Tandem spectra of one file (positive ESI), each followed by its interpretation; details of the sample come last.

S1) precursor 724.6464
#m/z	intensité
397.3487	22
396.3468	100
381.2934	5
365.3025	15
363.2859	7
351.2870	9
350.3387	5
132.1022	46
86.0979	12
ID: No confident match or formula. RT = 632 s

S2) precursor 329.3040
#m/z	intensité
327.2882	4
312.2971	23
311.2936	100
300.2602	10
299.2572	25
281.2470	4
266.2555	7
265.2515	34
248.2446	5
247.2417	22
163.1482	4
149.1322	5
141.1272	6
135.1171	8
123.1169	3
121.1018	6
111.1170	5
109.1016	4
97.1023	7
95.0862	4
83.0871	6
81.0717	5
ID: C20H41O3+; most likely C20H40O3 as [M+H]+. No structure assigned. Class: Fatty Acyls. Confidence 0.98. RT = 633 s.
Possible structures for C20H40O3 [M+H]+ (probability): 9% ethyl 12-hydroxyoctadecanoate, CCCCCCC(O)CCCCCCCCCCC(=O)OCC; 7% ethyl 10-hydroxyoctadecanoate, CCCCCCCCC(O)CCCCCCCCC(=O)OCC; 6% ethyl 9-hydroxyoctadecanoate, CCCCCCCCCC(O)CCCCCCCC(=O)OCC; 78% none of these
Peaks: 95.0862: C7H11+; 97.1023: C7H13+; 111.1170: C8H15+; 121.1018: C9H13+; 135.1171: C10H15+ (C10H26O3 lost); 141.1272: C9H17O+ (C11H24O2 lost); 149.1322: C11H17+ (C9H24O3 lost); 247.2417: C18H31+ (C2H10O3 lost); 281.2470: C18H33O2+ (C2H8O lost); 299.2572: C18H35O3+ (C2H6 lost); 311.2936: C20H39O2+ (H2O lost)

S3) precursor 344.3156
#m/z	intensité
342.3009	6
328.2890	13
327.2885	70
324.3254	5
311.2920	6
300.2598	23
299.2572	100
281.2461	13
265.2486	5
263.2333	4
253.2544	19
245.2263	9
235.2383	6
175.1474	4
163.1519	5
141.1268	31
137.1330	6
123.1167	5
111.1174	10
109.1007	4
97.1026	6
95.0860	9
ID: C20H42NO3+; most likely C20H38O3 as [M+NH4]+. No structure assigned. Class: Fatty Acyls. Confidence 0.96. RT = 636 s.
Possible structures for C20H38O3 [M+NH4]+ (probability): 15% ethyl 10-oxooctadecanoate, CCCCCCCCC(=O)CCCCCCCCC(=O)OCC; 85% none of these
Peaks: 95.0860: C7H11+; 109.1007: C8H13+; 111.1174: C8H15+; 123.1167: C9H15+; 137.1330: C10H17+; 141.1268: C9H17O+; 245.2263: C18H29+ (C2H13NO3 lost); 253.2544: C17H33O+ (C3H9NO2 lost); 299.2572: C18H35O3+ (C2H7N lost); 327.2885: C20H39O3+ (NH3 lost)

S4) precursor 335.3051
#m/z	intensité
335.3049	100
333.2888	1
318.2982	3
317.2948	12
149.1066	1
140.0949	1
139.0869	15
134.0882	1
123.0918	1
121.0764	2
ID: Best ion formula, uncertain: C21H39N2O+. Confidence 0.75. RT = 647 s.
Peaks: 121.0764: C7H9N2+; 123.0918: C7H11N2+; 139.0869: C7H11N2O+ (C14H28 lost); 317.2948: C21H37N2+ (H2O lost); 335.3049: C21H39N2O+ precursor

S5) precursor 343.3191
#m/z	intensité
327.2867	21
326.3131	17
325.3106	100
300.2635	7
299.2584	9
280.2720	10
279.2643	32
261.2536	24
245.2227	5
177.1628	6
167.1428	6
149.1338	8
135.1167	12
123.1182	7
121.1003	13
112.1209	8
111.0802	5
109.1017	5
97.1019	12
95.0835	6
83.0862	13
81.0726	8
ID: C21H43O3+; most likely C21H42O3 as [M+H]+. No structure assigned. Class: Fatty Acyls. Confidence 0.91. RT = 649 s.
Possible structures for C21H42O3 [M+H]+ (probability): 47% Propylene glycol monostearate, CCCCCCCCCCCCCCCCCC(=O)OCC(C)O; 6% 3-hydroxyhenicosanoic acid, CCCCCCCCCCCCCCCCCCC(O)CC(=O)O; 4% methyl 2-hydroxyicosanoate, CCCCCCCCCCCCCCCCCCC(O)C(=O)OC; 43% none of these
Peaks: 83.0862: C6H11+; 97.1019: C7H13+; 109.1017: C8H13+; 111.0802: C7H11O+; 135.1167: C10H15+; 167.1428: C11H19O+ (C10H24O2 lost); 299.2584: C18H35O3+ (C3H8 lost); 325.3106: C21H41O2+ (H2O lost)

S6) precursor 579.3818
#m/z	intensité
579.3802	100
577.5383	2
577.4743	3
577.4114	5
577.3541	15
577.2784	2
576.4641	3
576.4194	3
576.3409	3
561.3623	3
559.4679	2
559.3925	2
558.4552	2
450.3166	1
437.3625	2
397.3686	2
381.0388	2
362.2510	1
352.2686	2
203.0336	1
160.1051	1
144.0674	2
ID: No confident match or formula. RT = 653 s

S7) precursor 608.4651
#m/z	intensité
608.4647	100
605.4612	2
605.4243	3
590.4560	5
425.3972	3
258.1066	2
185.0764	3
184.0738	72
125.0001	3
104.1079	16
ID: [M+H]+ of LPC 24:0, C32H66NO7P (rule-based lipid annotation). RT = 690 s.
Peaks: 104.1079: C5H14NO+; 125.0001: C2H6O4P+; 184.0738: C5H15NO4P+; 590.4560: C32H65NO6P+ (H2O lost); 608.4647: C32H67NO7P+ precursor

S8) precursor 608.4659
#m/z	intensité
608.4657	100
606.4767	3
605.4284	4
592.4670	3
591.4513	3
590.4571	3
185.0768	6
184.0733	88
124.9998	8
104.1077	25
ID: LPC 24:0, C32H66NO7P, [M+H]+; lysophosphatidylcholine by its class-specific fragments. RT = 691 s.
Peaks: 104.1077: C5H14NO+; 124.9998: C2H6O4P+; 184.0733: C5H15NO4P+; 608.4657: C32H67NO7P+ precursor

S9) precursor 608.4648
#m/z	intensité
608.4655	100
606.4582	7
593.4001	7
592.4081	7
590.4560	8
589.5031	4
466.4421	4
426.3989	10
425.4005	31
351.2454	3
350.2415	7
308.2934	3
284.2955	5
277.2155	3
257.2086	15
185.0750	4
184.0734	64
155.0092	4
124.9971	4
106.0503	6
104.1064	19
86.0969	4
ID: Lipid: LPC 24:0 (C32H66NO7P, [M+H]+). RT = 702 s.
Peaks: 86.0969: C5H12N+; 104.1064: C5H14NO+; 106.0503: C3H8NO3+; 184.0734: C5H15NO4P+; 277.2155: C18H29O2+; 284.2955: C18H38NO+; 425.4005: C27H53O3+ (C5H14NO4P lost); 590.4560: C32H65NO6P+ (H2O lost); 608.4655: C32H67NO7P+ precursor

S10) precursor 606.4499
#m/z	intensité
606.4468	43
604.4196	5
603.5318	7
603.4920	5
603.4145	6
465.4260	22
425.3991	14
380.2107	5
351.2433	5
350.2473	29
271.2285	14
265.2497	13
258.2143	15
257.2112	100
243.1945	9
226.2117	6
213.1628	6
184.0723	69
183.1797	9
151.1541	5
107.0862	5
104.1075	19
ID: Composition C32H65NO7P+; not identified further. Class: Glycerophospholipids. Confidence 0.99. RT = 704 s.
Peaks: 104.1075: C5H14NO+; 107.0862: C8H11+; 257.2112: C15H29O3+; 271.2285: C16H31O3+; 350.2473: C17H37NO4P+; 425.3991: C27H53O3+ (C5H12NO4P lost); 606.4468: C32H65NO7P+ precursor

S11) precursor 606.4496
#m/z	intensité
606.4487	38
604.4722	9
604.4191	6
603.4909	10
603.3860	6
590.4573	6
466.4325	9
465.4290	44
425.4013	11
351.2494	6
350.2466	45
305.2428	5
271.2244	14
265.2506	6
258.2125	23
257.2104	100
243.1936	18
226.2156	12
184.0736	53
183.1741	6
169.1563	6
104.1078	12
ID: Composition C32H65NO7P+; not identified further. Class: Glycerophospholipids. Confidence 0.99. RT = 707 s.
Peaks: 104.1078: C5H14NO+; 183.1741: C12H23O+; 184.0736: C5H15NO4P+; 257.2104: C15H29O3+; 350.2466: C17H37NO4P+; 425.4013: C27H53O3+ (C5H12NO4P lost); 465.4290: C30H57O3+ (C2H8NO4P lost); 606.4487: C32H65NO7P+ precursor

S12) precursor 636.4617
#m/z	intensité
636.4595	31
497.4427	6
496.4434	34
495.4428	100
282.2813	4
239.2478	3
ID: Lipid: PE 28:0 (C33H66NO8P, [M+H]+). RT = 713 s.
Peaks: 495.4428: C31H59O4+ (C2H8NO4P lost); 636.4595: C33H67NO8P+ precursor

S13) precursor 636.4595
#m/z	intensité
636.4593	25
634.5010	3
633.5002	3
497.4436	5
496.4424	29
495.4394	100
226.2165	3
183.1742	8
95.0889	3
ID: [M+H]+ of PE 28:0, C33H66NO8P (rule-based lipid annotation). Only the total of carbons and double bonds is known. RT = 714 s.
Peaks: 183.1742: C12H23O+; 495.4394: C31H59O4+ (C2H8NO4P lost); 636.4593: C33H67NO8P+ precursor

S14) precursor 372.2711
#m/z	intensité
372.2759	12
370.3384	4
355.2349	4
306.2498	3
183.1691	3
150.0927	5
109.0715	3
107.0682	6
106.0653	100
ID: No confident match or formula. RT = 714 s

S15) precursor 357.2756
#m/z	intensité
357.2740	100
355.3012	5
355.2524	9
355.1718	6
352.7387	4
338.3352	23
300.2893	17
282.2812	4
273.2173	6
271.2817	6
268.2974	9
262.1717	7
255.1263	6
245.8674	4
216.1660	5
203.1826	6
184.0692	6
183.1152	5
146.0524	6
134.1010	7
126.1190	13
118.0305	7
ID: Unassigned. RT = 715 s

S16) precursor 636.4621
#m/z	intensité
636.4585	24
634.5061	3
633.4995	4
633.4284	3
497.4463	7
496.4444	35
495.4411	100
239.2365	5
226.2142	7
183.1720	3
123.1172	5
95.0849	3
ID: Lipid: PE 28:0 (C33H66NO8P, [M+H]+). RT = 716 s.
Peaks: 123.1172: C9H15+; 239.2365: C16H31O+; 495.4411: C31H59O4+ (C2H8NO4P lost); 636.4585: C33H67NO8P+ precursor

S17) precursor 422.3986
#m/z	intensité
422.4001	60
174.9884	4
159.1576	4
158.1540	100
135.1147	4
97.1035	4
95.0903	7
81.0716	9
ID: Composition C27H52NO2+; not identified further. Confidence 0.91. RT = 723 s.
Peaks: 158.1540: C9H20NO+; 422.4001: C27H52NO2+ precursor

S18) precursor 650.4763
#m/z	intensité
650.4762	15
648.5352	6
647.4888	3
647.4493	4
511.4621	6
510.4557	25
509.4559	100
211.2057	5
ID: Fragments are those of a phosphatidylethanolamine. Mass fits PE 29:0, C34H68NO8P, as [M+H]+. RT = 733 s.
Peaks: 211.2057: C14H27O+; 509.4559: C32H61O4+ (C2H8NO4P lost); 650.4762: C34H69NO8P+ precursor

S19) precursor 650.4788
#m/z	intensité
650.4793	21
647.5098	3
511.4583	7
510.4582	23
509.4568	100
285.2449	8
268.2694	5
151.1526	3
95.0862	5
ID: Composition C34H69NO8P+; not identified further. Class: Glycerophospholipids. Confidence 1.00. RT = 736 s.
Peaks: 95.0862: C7H11+; 509.4568: C32H61O4+ (C2H8NO4P lost); 650.4793: C34H69NO8P+ precursor

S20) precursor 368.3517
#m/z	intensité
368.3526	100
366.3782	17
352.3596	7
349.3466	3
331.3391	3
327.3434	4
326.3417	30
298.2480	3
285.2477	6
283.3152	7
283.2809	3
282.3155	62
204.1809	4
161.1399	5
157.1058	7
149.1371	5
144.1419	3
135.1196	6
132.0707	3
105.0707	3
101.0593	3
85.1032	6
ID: Composition C23H46NO2+; not identified further. Confidence 0.91. RT = 750 s.
Peaks: 101.0593: C5H9O2+; 105.0707: C8H9+; 282.3155: C19H40N+ (C4H6O2 lost); 326.3417: C21H44NO+ (C2H2O lost); 368.3526: C23H46NO2+ precursor

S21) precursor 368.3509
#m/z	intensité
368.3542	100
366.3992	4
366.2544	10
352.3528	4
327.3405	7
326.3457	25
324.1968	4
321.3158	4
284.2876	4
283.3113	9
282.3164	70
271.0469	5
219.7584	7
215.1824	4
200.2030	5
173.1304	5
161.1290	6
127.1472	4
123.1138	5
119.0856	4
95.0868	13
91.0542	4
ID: Composition C23H46NO2+; not identified further. Confidence 0.90. RT = 751 s.
Peaks: 91.0542: C7H7+; 119.0856: C9H11+; 282.3164: C19H40N+ (C4H6O2 lost); 321.3158: C22H41O+ (CH5NO lost); 368.3542: C23H46NO2+ precursor

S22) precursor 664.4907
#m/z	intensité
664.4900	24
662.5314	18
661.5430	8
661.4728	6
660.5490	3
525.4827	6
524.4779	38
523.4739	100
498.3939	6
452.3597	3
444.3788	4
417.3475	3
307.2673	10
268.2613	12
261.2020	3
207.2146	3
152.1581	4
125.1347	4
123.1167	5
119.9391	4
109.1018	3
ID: PE 30:0, C35H70NO8P, [M+H]+; phosphatidylethanolamine by its class-specific fragments. RT = 759 s.
Peaks: 123.1167: C9H15+; 523.4739: C33H63O4+ (C2H8NO4P lost); 664.4900: C35H71NO8P+ precursor

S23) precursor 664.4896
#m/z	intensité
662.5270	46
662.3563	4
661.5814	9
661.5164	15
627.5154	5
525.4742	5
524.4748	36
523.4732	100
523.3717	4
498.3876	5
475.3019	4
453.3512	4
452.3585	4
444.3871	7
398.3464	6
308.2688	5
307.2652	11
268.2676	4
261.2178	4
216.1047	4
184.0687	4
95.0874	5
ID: Fragments are those of a phosphatidylethanolamine. Mass fits PE 30:0, C35H70NO8P, as [M+H]+. RT = 761 s.
Peaks: 307.2652: C20H35O2+; 523.4732: C33H63O4+ (C2H8NO4P lost)

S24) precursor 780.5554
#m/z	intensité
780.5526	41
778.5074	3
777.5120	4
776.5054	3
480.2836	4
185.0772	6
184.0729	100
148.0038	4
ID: [M+H]+ of PC 36:5, C44H78NO8P (rule-based lipid annotation). RT = 767 s.
Peaks: 184.0729: C5H15NO4P+; 780.5526: C44H79NO8P+ precursor

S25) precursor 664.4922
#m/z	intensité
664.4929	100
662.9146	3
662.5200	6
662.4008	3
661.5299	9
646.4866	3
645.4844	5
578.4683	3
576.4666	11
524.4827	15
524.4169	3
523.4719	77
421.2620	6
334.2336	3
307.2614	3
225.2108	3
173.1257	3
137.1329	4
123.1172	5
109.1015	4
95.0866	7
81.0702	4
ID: phosphatidylethanolamine; PE 30:0; C35H70NO8P; [M+H]+. RT = 771 s.
Peaks: 81.0702: C6H9+; 95.0866: C7H11+; 109.1015: C8H13+; 123.1172: C9H15+; 137.1329: C10H17+; 523.4719: C33H63O4+ (C2H8NO4P lost); 664.4929: C35H71NO8P+ precursor

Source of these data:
Organism: Mus musculus
Instrument: maXis
Material: feces
Strain: FVB
Health: NASH driven HCC, TGFbrko
Antibiotics: none
Method: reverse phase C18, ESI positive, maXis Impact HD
Extract: ethanol-water (9:1)
Treatment: high-fat diet
Time: 5 months
Data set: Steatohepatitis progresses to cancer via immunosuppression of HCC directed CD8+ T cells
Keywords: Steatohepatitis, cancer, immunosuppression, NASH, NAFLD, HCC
